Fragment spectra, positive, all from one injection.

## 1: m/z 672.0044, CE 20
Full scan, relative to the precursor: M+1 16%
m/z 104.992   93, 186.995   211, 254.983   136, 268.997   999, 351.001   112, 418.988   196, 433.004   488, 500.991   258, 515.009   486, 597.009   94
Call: No confident match or formula. Eluted at 17.2 min.

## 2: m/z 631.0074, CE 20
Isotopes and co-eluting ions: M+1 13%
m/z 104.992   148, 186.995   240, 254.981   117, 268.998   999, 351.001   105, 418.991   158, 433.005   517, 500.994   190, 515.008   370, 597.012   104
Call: Unknown. Eluted at 17.3 min.

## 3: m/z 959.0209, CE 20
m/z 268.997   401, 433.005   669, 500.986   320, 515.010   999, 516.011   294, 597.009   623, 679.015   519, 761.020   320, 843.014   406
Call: Unknown. Eluted at 17.3 min.

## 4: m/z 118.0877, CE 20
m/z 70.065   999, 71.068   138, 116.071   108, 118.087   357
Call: The ion is C5H12NO2+. Possibly formed in the source. Eluted at 16.7 min.
Annotated peaks: 70.065 = C4H8N+ (CH4O2 lost); 118.087 = precursor

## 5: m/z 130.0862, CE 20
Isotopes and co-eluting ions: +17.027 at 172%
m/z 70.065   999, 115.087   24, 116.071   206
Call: The ion is C6H12NO2+. Possibly formed in the source. Eluted at 16.7 min.
Annotated peaks: 70.065 = C4H8N+ (C2H4O2 lost); 116.071 = C5H10NO2+ (CH2 lost)

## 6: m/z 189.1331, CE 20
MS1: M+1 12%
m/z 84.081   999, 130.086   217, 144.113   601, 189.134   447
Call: The ion is C7H17N4O2+. Class: Carboxylic acids and derivatives. Eluted at 16.6 min.
Annotated peaks: 84.081 = C5H10N+; 130.086 = C6H12NO2+ (CH5N3 lost); 144.113 = C6H14N3O+ (CH3NO lost); 189.134 = precursor

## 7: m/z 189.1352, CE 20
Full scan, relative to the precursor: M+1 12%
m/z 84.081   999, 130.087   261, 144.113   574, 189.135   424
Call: The ion is C7H17N4O2+. Class: Carboxylic acids and derivatives. Eluted at 16.8 min.
Annotated peaks: 84.081 = C5H10N+; 130.087 = C6H12NO2+ (CH5N3 lost); 144.113 = C6H14N3O+ (CH3NO lost); 189.135 = precursor

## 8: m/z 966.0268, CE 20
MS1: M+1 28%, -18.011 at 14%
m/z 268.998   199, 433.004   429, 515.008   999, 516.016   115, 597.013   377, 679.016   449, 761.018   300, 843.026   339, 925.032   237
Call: No annotation. Eluted at 17.3 min.

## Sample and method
Source: Homo sapiens
MS platform: Bruker Impact II QqTOF
Method: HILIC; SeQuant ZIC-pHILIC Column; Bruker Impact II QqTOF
Material: serum
Clinical group: compensated NAFLD-related cirrhosis
Sample: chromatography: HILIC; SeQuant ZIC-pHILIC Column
Data set: Cirrhosis-related metabolomics study
Repository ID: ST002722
